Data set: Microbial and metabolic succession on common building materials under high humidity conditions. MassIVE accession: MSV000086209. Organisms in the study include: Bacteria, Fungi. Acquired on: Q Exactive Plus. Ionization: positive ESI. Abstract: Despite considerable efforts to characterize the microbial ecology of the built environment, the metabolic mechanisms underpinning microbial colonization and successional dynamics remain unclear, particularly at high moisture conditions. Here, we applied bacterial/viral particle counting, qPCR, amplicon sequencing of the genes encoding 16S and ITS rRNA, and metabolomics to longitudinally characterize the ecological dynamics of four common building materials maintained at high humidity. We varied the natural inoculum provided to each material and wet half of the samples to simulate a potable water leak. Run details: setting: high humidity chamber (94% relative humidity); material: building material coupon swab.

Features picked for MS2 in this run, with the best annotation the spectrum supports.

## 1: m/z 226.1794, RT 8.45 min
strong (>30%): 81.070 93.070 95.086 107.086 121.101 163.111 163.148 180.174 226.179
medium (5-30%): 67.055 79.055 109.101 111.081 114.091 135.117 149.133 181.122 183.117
The ion is C13H24NO2+. (p = 1.00).
Annotated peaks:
- 226.179 = C13H24NO2+ precursor
- 181.122 = C11H17O2+ loss of C2H7N
- 180.174 = C12H22N+ loss of CH2O2
- 163.148 = C12H19+ loss of CH5NO2
- 163.111 = C11H15O+ loss of C2H9NO
- 149.133 = C11H17+ loss of C2H7NO2
- 135.117 = C10H15+ loss of C3H9NO2
- 121.101 = C9H13+ loss of C4H11NO2
- 114.091 = C6H12NO+ loss of C7H12O
- 111.081 = C7H11O+ loss of C6H13NO
- 109.101 = C8H13+ loss of C5H11NO2
- 107.086 = C8H11+ loss of C5H13NO2
- 95.086 = C7H11+ loss of C6H13NO2
- 93.070 = C7H9+ loss of C6H15NO2
- 81.070 = C6H9+ loss of C7H15NO2
- 79.055 = C6H7+ loss of C7H17NO2
- 67.055 = C5H7+ loss of C8H17NO2

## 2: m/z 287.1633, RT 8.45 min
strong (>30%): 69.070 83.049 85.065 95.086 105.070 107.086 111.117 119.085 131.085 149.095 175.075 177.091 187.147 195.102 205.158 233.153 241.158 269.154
The ion is C18H23O3+. (p = 0.98).
Annotated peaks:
- 269.154 = C18H21O2+ loss of H2O
- 241.158 = C17H21O+ loss of CH2O2
- 233.153 = C15H21O2+ loss of C3H2O
- 205.158 = C14H21O+ loss of C4H2O2
- 195.102 = C11H15O3+ loss of C7H8
- 187.147 = C14H19+ loss of C4H4O3
- 177.091 = C11H13O2+ loss of C7H10O
- 175.075 = C11H11O2+ loss of C7H12O
- 149.095 = C10H13O+ loss of C8H10O2
- 131.085 = C10H11+ loss of C8H12O3
- 119.085 = C9H11+ loss of C9H12O3
- 111.117 = C8H15+ loss of C10H8O3
- 107.086 = C8H11+ loss of C10H12O3
- 105.070 = C8H9+ loss of C10H14O3
- 95.086 = C7H11+ loss of C11H12O3
- 85.065 = C5H9O+
- 83.049 = C5H7O+
- 69.070 = C5H9+

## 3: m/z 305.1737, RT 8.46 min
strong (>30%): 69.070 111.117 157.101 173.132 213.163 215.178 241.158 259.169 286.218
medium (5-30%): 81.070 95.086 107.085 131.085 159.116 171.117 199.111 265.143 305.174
The ion is C18H25O4+. (p = 0.99).
Annotated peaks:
- 305.174 = C18H25O4+ precursor
- 265.143 = C15H21O4+ loss of C3H4
- 259.169 = C17H23O2+ loss of CH2O2
- 241.158 = C17H21O+ loss of CH2O2 + H2O
- 213.163 = C16H21+ loss of C2H4O4
- 199.111 = C14H15O+ loss of C4H10O3
- 173.132 = C13H17+ loss of C5H8O4
- 171.117 = C13H15+ loss of C5H10O4
- 159.116 = C12H15+ loss of C6H10O4
- 157.101 = C12H13+ loss of C6H12O4
- 131.085 = C10H11+ loss of C8H14O4
- 111.117 = C8H15+ loss of C10H10O4
- 107.085 = C8H11+ loss of C10H14O4
- 95.086 = C7H11+
- 81.070 = C6H9+
- 69.070 = C5H9+

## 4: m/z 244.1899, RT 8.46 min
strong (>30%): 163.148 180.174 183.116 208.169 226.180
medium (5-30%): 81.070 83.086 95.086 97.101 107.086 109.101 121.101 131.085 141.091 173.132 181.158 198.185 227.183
C13H26NO3+; most likely C13H25NO3 as [M+H]+. No structure assigned. (p = 0.94).
Annotated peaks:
- 226.180 = C13H24NO2+ loss of H2O
- 208.169 = C13H22NO+ loss of 2 H2O
- 198.185 = C12H24NO+ loss of CH2O2
- 181.158 = C12H21O+ loss of CH5NO2
- 180.174 = C12H22N+ loss of CH2O2 + H2O
- 173.132 = C13H17+ loss of H9NO3
- 163.148 = C12H19+ loss of CH7NO3
- 141.091 = C8H13O2+ loss of C5H13NO
- 131.085 = C10H11+ loss of C3H15NO3
- 121.101 = C9H13+ loss of C4H13NO3
- 109.101 = C8H13+ loss of C5H13NO3
- 107.086 = C8H11+ loss of C5H15NO3
- 97.101 = C7H13+ loss of C6H13NO3
- 95.086 = C7H11+ loss of C6H15NO3
- 83.086 = C6H11+ loss of C7H15NO3
- 81.070 = C6H9+ loss of C7H17NO3
Structure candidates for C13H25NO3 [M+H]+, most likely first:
- 13-amino-13-oxotridecanoic acid, NC(=O)CCCCCCCCCCCC(=O)O (in silico) 0.21
- not listed 0.79

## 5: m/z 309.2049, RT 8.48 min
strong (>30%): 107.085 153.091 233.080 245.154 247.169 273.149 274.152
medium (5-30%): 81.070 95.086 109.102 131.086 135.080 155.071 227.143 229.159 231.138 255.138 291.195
The ion is C18H29O4+. (p = 0.93).
Annotated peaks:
- 291.195 = C18H27O3+ loss of H2O
- 247.169 = C16H23O2+ loss of C2H6O2
- 245.154 = C16H21O2+ loss of C2H8O2
- 231.138 = C15H19O2+ loss of C3H10O2
- 229.159 = C16H21O+ loss of C2H8O3
- 227.143 = C16H19O+ loss of C2H10O3
- 155.071 = C8H11O3+ loss of C10H18O
- 153.091 = C9H13O2+ loss of C9H16O2
- 135.080 = C9H11O+ loss of C9H18O3
- 131.086 = C10H11+ loss of C8H18O4
- 109.102 = C8H13+
- 107.085 = C8H11+
- 95.086 = C7H11+
- 81.070 = C6H9+

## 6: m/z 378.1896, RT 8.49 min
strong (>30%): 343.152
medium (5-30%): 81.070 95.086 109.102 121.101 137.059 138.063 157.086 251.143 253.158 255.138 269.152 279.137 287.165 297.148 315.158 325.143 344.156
C20H28NO6+; most likely C20H24O6 as [M+NH4]+. No structure assigned. (p = 0.99).
Annotated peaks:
- 343.152 = C20H23O5+ loss of H2O + NH3
- 325.143 = C20H21O4+ loss of 2 H2O + NH3
- 315.158 = C19H23O4+ loss of CH5NO2
- 297.148 = C19H21O3+ loss of CH7NO3
- 279.137 = C19H19O2+ loss of CH9NO4
- 269.152 = C18H21O2+ loss of C2H7NO4
- 255.138 = C17H19O2+ loss of C3H9NO4
- 253.158 = C18H21O+ loss of C2H7NO5
- 251.143 = C18H19O+ loss of C2H9NO5
- 157.086 = C8H13O3+
- 137.059 = C8H9O2+
- 121.101 = C9H13+
- 109.102 = C8H13+
- 95.086 = C7H11+
- 81.070 = C6H9+

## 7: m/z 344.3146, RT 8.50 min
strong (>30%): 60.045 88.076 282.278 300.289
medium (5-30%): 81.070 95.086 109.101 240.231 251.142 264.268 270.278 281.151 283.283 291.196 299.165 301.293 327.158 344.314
The ion is C20H42NO3+. (p = 0.98).
Annotated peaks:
- 344.314 = C20H42NO3+ precursor
- 300.289 = C18H38NO2+ loss of C2H4O
- 282.278 = C18H36NO+ loss of C2H6O2
- 270.278 = C17H36NO+ loss of C3H6O2
- 264.268 = C18H34N+ loss of C2H8O3
- 240.231 = C15H30NO+ loss of C5H12O2
- 109.101 = C8H13+
- 95.086 = C7H11+
- 88.076 = C4H10NO+
- 81.070 = C6H9+
- 60.045 = C2H6NO+
Structure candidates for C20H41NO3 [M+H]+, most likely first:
- 4-(hydroxymethyl)-2-methyl-6-tetradecyl-1,3-oxazinan-5-ol, CCCCCCCCCCCCCCC1OC(C)NC(CO)C1O 0.39
- not listed 0.61

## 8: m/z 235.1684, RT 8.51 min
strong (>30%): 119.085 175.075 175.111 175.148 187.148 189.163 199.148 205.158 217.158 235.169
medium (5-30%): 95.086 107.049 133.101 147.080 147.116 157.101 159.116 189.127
The ion is C15H23O2+. (p = 1.00).
Annotated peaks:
- 235.169 = C15H23O2+ precursor
- 217.158 = C15H21O+ loss of H2O
- 205.158 = C14H21O+ loss of CH2O
- 199.148 = C15H19+ loss of 2 H2O
- 189.163 = C14H21+ loss of CH2O2
- 189.127 = C13H17O+ loss of C2H6O
- 187.148 = C14H19+ loss of CH4O2
- 175.148 = C13H19+ loss of C2H4O2
- 175.111 = C12H15O+ loss of C3H8O
- 159.116 = C12H15+ loss of C3H8O2
- 157.101 = C12H13+ loss of C3H10O2
- 147.116 = C11H15+ loss of C4H8O2
- 147.080 = C10H11O+ loss of C5H12O
- 133.101 = C10H13+ loss of C5H10O2
- 119.085 = C9H11+ loss of C6H12O2
- 107.049 = C7H7O+ loss of C8H16O
- 95.086 = C7H11+ loss of C8H12O2

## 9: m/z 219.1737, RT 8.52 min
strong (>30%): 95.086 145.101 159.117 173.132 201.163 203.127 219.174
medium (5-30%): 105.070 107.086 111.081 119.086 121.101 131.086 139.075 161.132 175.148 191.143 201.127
The ion is C15H23O+. (p = 1.00).
Annotated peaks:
- 219.174 = C15H23O+ precursor
- 201.163 = C15H21+ loss of H2O
- 191.143 = C13H19O+ loss of C2H4
- 175.148 = C13H19+ loss of C2H4O
- 173.132 = C13H17+ loss of C2H6O
- 161.132 = C12H17+ loss of C3H6O
- 159.117 = C12H15+ loss of C3H8O
- 145.101 = C11H13+ loss of C4H10O
- 131.086 = C10H11+ loss of C5H12O
- 121.101 = C9H13+ loss of C6H10O
- 119.086 = C9H11+ loss of C6H12O
- 111.081 = C7H11O+ loss of C8H12
- 107.086 = C8H11+ loss of C7H12O
- 105.070 = C8H9+ loss of C7H14O
- 95.086 = C7H11+ loss of C8H12O

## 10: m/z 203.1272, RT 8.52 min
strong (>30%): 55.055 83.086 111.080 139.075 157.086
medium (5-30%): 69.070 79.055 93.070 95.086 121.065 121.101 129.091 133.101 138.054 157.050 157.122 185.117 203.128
The ion is C10H19O4+. Class: Fatty Acyls. (p = 1.00).
Annotated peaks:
- 203.128 = C10H19O4+ precursor
- 185.117 = C10H17O3+ loss of H2O
- 157.122 = C9H17O2+ loss of CH2O2
- 157.086 = C8H13O3+ loss of C2H6O
- 139.075 = C8H11O2+ loss of C2H8O2
- 129.091 = C7H13O2+ loss of C3H6O2
- 121.101 = C9H13+ loss of CH6O4
- 121.065 = C8H9O+ loss of C2H10O3
- 111.080 = C7H11O+ loss of C3H8O3
- 95.086 = C7H11+ loss of C3H8O4
- 93.070 = C7H9+ loss of C3H10O4
- 83.086 = C6H11+ loss of C4H8O4
- 79.055 = C6H7+ loss of C4H12O4
- 69.070 = C5H9+ loss of C5H10O4
- 55.055 = C4H7+ loss of C6H12O4

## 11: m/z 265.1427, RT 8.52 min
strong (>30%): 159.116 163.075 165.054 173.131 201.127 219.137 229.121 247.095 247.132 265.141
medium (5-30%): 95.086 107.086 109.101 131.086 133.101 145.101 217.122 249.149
Level 4: C15H20O4 | [M+H]+.
Annotated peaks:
- 265.141 = C15H21O4+ precursor
- 247.132 = C15H19O3+ loss of H2O
- 229.121 = C15H17O2+ loss of 2 H2O
- 219.137 = C14H19O2+ loss of CH2O2
- 217.122 = C14H17O2+ loss of CH4O2
- 201.127 = C14H17O+ loss of CH2O2 + H2O
- 165.054 = C9H9O3+ loss of C6H12O
- 163.075 = C10H11O2+ loss of C5H10O2
- 159.116 = C12H15+ loss of C3H6O4
- 145.101 = C11H13+ loss of C4H8O4
- 133.101 = C10H13+ loss of C5H8O4
- 131.086 = C10H11+ loss of C5H10O4
- 109.101 = C8H13+ loss of C7H8O4
- 107.086 = C8H11+ loss of C7H10O4
- 95.086 = C7H11+ loss of C8H10O4

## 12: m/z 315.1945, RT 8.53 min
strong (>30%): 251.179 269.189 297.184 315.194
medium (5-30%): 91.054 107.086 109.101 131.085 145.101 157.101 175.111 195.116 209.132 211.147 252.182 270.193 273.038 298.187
The ion is C20H27O3+. May be an in-source fragment. (p = 1.00).
Annotated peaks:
- 315.194 = C20H27O3+ precursor
- 297.184 = C20H25O2+ loss of H2O
- 269.189 = C19H25O+ loss of CH2O2
- 251.179 = C19H23+ loss of CH2O2 + H2O
- 211.147 = C16H19+ loss of C4H8O3
- 209.132 = C16H17+ loss of C4H10O3
- 195.116 = C15H15+ loss of C5H12O3
- 175.111 = C12H15O+ loss of C8H12O2
- 157.101 = C12H13+ loss of C8H14O3
- 145.101 = C11H13+ loss of C9H14O3
- 131.085 = C10H11+ loss of C10H16O3
- 109.101 = C8H13+
- 107.086 = C8H11+
- 91.054 = C7H7+

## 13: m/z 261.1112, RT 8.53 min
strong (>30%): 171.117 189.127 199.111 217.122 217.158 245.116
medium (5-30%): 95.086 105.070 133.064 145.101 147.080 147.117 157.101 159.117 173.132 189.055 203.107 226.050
The ion is C15H17O4+. (p = 0.99).
Annotated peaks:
- 217.122 = C14H17O2+ loss of CO2
- 203.107 = C13H15O2+ loss of C2H2O2
- 199.111 = C14H15O+ loss of CH2O3
- 189.127 = C13H17O+ loss of C2O3
- 189.055 = C11H9O3+ loss of C4H8O
- 173.132 = C13H17+ loss of C2O4
- 171.117 = C13H15+ loss of C2H2O4
- 159.117 = C12H15+ loss of C3H2O4
- 157.101 = C12H13+ loss of C3H4O4
- 147.117 = C11H15+ loss of C4H2O4
- 147.080 = C10H11O+ loss of C5H6O3
- 145.101 = C11H13+ loss of C4H4O4
- 133.064 = C9H9O+ loss of C6H8O3
- 105.070 = C8H9+ loss of C7H8O4
- 95.086 = C7H11+ loss of C8H6O4

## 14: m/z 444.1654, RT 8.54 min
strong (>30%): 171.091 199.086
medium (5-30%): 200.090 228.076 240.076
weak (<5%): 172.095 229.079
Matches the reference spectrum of BRD-K35234321-001-01-9. Formula C24H21N5O4, ion [M+H]+, structure c1cccc2nc3n(c(=O)c12)C1CC2(O)c4ccccc4N4C(=O)C(C)N(C42)C3(C)NC1=O. Isomers are not excluded.
Annotated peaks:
- 240.076 = C13H10N3O2+
- 228.076 = C12H10N3O2+
- 199.086 = C12H11N2O+
- 171.091 = C11H11N2+

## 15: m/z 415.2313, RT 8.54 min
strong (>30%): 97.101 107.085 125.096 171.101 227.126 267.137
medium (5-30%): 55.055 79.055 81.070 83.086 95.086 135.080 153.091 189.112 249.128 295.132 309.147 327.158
The ion is C21H35O8+. (p = 0.94).
Annotated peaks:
- 327.158 = C20H23O4+ loss of CH12O4
- 267.137 = C18H19O2+ loss of C3H16O6
- 189.112 = C9H17O4+
- 171.101 = C9H15O3+
- 153.091 = C9H13O2+
- 135.080 = C9H11O+
- 125.096 = C8H13O+
- 107.085 = C8H11+
- 97.101 = C7H13+
- 95.086 = C7H11+
- 83.086 = C6H11+
- 81.070 = C6H9+
- 79.055 = C6H7+
- 55.055 = C4H7+

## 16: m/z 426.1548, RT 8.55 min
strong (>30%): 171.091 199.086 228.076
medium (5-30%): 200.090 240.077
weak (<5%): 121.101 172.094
The ion is C24H20N5O3+. (p = 1.00).
Annotated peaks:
- 240.077 = C13H10N3O2+ loss of C11H10N2O
- 228.076 = C12H10N3O2+ loss of C12H10N2O
- 199.086 = C12H11N2O+
- 171.091 = C11H11N2+

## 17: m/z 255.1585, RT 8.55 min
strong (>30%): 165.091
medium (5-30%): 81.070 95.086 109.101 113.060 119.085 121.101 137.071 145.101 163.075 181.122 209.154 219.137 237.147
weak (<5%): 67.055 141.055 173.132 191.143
The ion is C14H23O4+. (p = 0.97).
Annotated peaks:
- 237.147 = C14H21O3+ loss of H2O
- 209.154 = C13H21O2+ loss of CH2O2
- 191.143 = C13H19O+ loss of CH2O2 + H2O
- 181.122 = C11H17O2+ loss of C3H6O2
- 173.132 = C13H17+ loss of CH6O4
- 165.091 = C10H13O2+ loss of C4H10O2
- 145.101 = C11H13+ loss of C3H10O4
- 141.055 = C7H9O3+ loss of C7H14O
- 121.101 = C9H13+ loss of C5H10O4
- 119.085 = C9H11+ loss of C5H12O4
- 113.060 = C6H9O2+ loss of C8H14O2
- 109.101 = C8H13+ loss of C6H10O4
- 95.086 = C7H11+ loss of C7H12O4
- 81.070 = C6H9+ loss of C8H14O4
- 67.055 = C5H7+ loss of C9H16O4

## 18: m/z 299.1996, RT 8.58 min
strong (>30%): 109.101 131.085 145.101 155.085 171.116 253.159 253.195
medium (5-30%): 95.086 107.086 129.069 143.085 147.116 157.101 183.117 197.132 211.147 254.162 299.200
The ion is C20H27O2+. (p = 1.00).
Annotated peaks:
- 299.200 = C20H27O2+ precursor
- 253.195 = C19H25+ loss of CH2O2
- 253.159 = C18H21O+ loss of C2H6O
- 211.147 = C16H19+ loss of C4H8O2
- 197.132 = C15H17+ loss of C5H10O2
- 183.117 = C14H15+ loss of C6H12O2
- 171.116 = C13H15+ loss of C7H12O2
- 157.101 = C12H13+ loss of C8H14O2
- 155.085 = C12H11+ loss of C8H16O2
- 147.116 = C11H15+ loss of C9H12O2
- 145.101 = C11H13+ loss of C9H14O2
- 143.085 = C11H11+ loss of C9H16O2
- 131.085 = C10H11+ loss of C10H16O2
- 129.069 = C10H9+ loss of C10H18O2
- 109.101 = C8H13+ loss of C12H14O2
- 107.086 = C8H11+ loss of C12H16O2
- 95.086 = C7H11+

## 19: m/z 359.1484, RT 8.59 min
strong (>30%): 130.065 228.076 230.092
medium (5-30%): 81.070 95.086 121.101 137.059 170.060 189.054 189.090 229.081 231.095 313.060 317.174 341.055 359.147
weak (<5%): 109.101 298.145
C21H19N4O2+; most likely C21H18N4O2 as [M+H]+. No structure assigned. (p = 0.92).
Annotated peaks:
- 359.147 = C21H19N4O2+ precursor
- 230.092 = C12H12N3O2+ loss of C9H7N
- 228.076 = C12H10N3O2+ loss of C9H9N
- 189.090 = C12H13O2+ loss of C9H6N4
- 170.060 = C11H8NO+ loss of C10H11N3O
- 137.059 = C8H9O2+
- 130.065 = C9H8N+
- 121.101 = C9H13+
- 95.086 = C7H11+
- 81.070 = C6H9+
Structure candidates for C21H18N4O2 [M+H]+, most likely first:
- Fumiquinazoline F, CC1N=C(O)C(Cc2c[nH]c3ccccc23)n2c1nc1ccccc1c2=O 0.30
- CC1C(=O)NC(Cc2c[nH]c3ccccc23)c2nc3ccccc3c(=O)n21 0.05
- CC1NC(=O)C(Cn2ccc3ccccc32)n2c1nc1ccccc1c2=O 0.04
- CN1Cc2nc3ccccc3c(=O)n2C(Cc2c[nH]c3ccccc23)C1=O (in silico) 0.03
- not listed 0.58

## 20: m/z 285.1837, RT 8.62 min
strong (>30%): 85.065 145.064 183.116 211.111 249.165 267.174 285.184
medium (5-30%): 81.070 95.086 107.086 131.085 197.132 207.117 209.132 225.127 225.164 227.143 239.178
The ion is C19H25O2+. (p = 1.00).
Annotated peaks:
- 285.184 = C19H25O2+ precursor
- 267.174 = C19H23O+ loss of H2O
- 239.178 = C18H23+ loss of CH2O2
- 227.143 = C16H19O+ loss of C3H6O
- 225.164 = C17H21+ loss of C2H4O2
- 225.127 = C16H17O+ loss of C3H8O
- 211.111 = C15H15O+ loss of C4H10O
- 209.132 = C16H17+ loss of C3H8O2
- 207.117 = C16H15+ loss of C3H10O2
- 197.132 = C15H17+ loss of C4H8O2
- 183.116 = C14H15+ loss of C5H10O2
- 145.064 = C10H9O+ loss of C9H16O
- 131.085 = C10H11+ loss of C9H14O2
- 107.086 = C8H11+ loss of C11H14O2
- 95.086 = C7H11+ loss of C12H14O2
- 85.065 = C5H9O+
- 81.070 = C6H9+

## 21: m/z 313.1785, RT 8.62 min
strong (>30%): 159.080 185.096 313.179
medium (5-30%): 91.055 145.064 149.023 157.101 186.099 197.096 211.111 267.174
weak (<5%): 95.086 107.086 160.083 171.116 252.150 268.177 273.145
The ion is C20H25O3+. (p = 1.00).
Annotated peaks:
- 313.179 = C20H25O3+ precursor
- 267.174 = C19H23O+ loss of CH2O2
- 211.111 = C15H15O+ loss of C5H10O2
- 197.096 = C14H13O+ loss of C6H12O2
- 185.096 = C13H13O+ loss of C7H12O2
- 159.080 = C11H11O+ loss of C9H14O2
- 157.101 = C12H13+ loss of C8H12O3
- 149.023 = C8H5O3+ loss of C12H20
- 145.064 = C10H9O+ loss of C10H16O2
- 91.055 = C7H7+

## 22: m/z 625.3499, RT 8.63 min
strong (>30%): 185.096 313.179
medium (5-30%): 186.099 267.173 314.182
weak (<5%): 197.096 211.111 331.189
The ion is C40H49O6+. (p = 0.97).
Annotated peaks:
- 313.179 = C20H25O3+
- 267.173 = C19H23O+
- 185.096 = C13H13O+

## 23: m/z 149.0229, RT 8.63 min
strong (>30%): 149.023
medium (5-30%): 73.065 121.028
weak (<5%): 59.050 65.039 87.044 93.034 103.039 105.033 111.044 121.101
The ion is C8H5O3+. (p = 1.00).
Annotated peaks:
- 149.023 = C8H5O3+ precursor
- 121.028 = C7H5O2+ loss of CO
- 105.033 = C7H5O+ loss of CO2
- 93.034 = C6H5O+ loss of C2O2
- 65.039 = C5H5+ loss of C3O3

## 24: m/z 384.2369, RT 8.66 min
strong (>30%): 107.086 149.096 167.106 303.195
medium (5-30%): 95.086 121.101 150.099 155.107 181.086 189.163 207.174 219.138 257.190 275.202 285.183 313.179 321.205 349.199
C20H34NO6+; most likely C20H30O6 as [M+NH4]+. No structure assigned. (p = 0.93).
Annotated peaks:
- 321.205 = C19H29O4+ loss of CH5NO2
- 313.179 = C20H25O3+ loss of H9NO3
- 303.195 = C19H27O3+ loss of CH7NO3
- 257.190 = C18H25O+ loss of C2H9NO5
- 219.138 = C14H19O2+ loss of C6H15NO4
- 207.174 = C14H23O+ loss of C6H11NO5
- 189.163 = C14H21+ loss of C6H13NO6
- 181.086 = C10H13O3+
- 167.106 = C10H15O2+
- 155.107 = C9H15O2+
- 149.096 = C10H13O+
- 121.101 = C9H13+
- 107.086 = C8H11+
- 95.086 = C7H11+

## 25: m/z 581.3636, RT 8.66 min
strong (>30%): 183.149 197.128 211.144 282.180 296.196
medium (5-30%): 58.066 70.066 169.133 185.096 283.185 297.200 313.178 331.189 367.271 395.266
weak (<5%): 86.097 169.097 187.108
C28H49N6O7+; most likely C28H48N6O7 as [M+H]+. No structure assigned. Class: Polypeptides. (p = 0.97).
Annotated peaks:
- 395.266 = C20H35N4O4+ loss of C8H14N2O3
- 367.271 = C19H35N4O3+
- 296.196 = C15H26N3O3+
- 282.180 = C14H24N3O3+
- 211.144 = C11H19N2O2+
- 197.128 = C10H17N2O2+
- 187.108 = C8H15N2O3+
- 185.096 = C13H13O+
- 183.149 = C10H19N2O+
- 169.133 = C9H17N2O+
- 70.066 = C4H8N+
- 58.066 = C3H8N+

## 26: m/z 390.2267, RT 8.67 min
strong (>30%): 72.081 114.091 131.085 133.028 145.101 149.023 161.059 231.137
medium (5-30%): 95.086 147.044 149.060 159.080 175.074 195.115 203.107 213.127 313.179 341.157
The ion is C22H32NO5+. (p = 1.00).
Annotated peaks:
- 313.179 = C20H25O3+ loss of C2H7NO2
- 231.137 = C15H19O2+ loss of C7H13NO3
- 213.127 = C15H17O+ loss of C7H15NO4
- 203.107 = C13H15O2+ loss of C9H17NO3
- 161.059 = C10H9O2+
- 159.080 = C11H11O+
- 149.060 = C9H9O2+
- 149.023 = C8H5O3+
- 147.044 = C9H7O2+
- 145.101 = C11H13+
- 133.028 = C8H5O2+
- 131.085 = C10H11+
- 114.091 = C6H12NO+
- 95.086 = C7H11+
- 72.081 = C4H10N+

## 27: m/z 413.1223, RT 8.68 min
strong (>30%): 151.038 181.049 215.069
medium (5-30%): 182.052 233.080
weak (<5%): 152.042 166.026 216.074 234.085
C22H21O8+; most likely C22H20O8 as [M+H]+. No structure assigned. (p = 0.97).
Annotated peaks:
- 233.080 = C13H13O4+ loss of C9H8O4
- 215.069 = C13H11O3+ loss of C9H10O5
- 181.049 = C9H9O4+
- 151.038 = C8H7O3+
Structure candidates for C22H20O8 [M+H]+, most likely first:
- 4'-hydroxy-3'-methoxy-(S)-mitorubrin, CC=CC1=CC2=CC(=O)C(C)(OC(=O)c3c(C)cc(O)c(O)c3OC)C(=O)C2=CO1 0.30
- 6'-hydroxy-3'-methoxy-mitorubrin, CC=CC1=CC2=CC(=O)C(C)(OC(=O)c3c(OC)cc(O)c(O)c3C)C(=O)C2=CO1 0.05
- not listed 0.65

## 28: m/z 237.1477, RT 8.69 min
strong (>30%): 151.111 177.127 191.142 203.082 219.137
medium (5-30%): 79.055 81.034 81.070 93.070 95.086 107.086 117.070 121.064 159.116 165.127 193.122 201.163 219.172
The ion is C14H21O3+. (p = 1.00).
Annotated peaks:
- 219.137 = C14H19O2+ loss of H2O
- 193.122 = C12H17O2+ loss of C2H4O
- 191.142 = C13H19O+ loss of CH2O2
- 177.127 = C12H17O+ loss of C2H4O2
- 165.127 = C11H17O+ loss of C3H4O2
- 159.116 = C12H15+ loss of C2H6O3
- 151.111 = C10H15O+ loss of C4H6O2
- 121.064 = C8H9O+ loss of C6H12O2
- 117.070 = C9H9+ loss of C5H12O3
- 107.086 = C8H11+ loss of C6H10O3
- 95.086 = C7H11+ loss of C7H10O3
- 93.070 = C7H9+ loss of C7H12O3
- 81.070 = C6H9+ loss of C8H12O3
- 81.034 = C5H5O+ loss of C9H16O2
- 79.055 = C6H7+ loss of C8H14O3

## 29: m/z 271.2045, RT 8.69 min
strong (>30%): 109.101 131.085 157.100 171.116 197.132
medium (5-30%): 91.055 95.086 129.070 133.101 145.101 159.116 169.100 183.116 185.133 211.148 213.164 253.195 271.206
The ion is C19H27O+. (p = 1.00).
Annotated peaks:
- 271.206 = C19H27O+ precursor
- 253.195 = C19H25+ loss of H2O
- 213.164 = C16H21+ loss of C3H6O
- 211.148 = C16H19+ loss of C3H8O
- 197.132 = C15H17+ loss of C4H10O
- 185.133 = C14H17+ loss of C5H10O
- 183.116 = C14H15+ loss of C5H12O
- 171.116 = C13H15+ loss of C6H12O
- 169.100 = C13H13+ loss of C6H14O
- 159.116 = C12H15+ loss of C7H12O
- 157.100 = C12H13+ loss of C7H14O
- 145.101 = C11H13+ loss of C8H14O
- 133.101 = C10H13+ loss of C9H14O
- 131.085 = C10H11+ loss of C9H16O
- 129.070 = C10H9+ loss of C9H18O
- 109.101 = C8H13+ loss of C11H14O
- 95.086 = C7H11+ loss of C12H16O
- 91.055 = C7H7+ loss of C12H20O
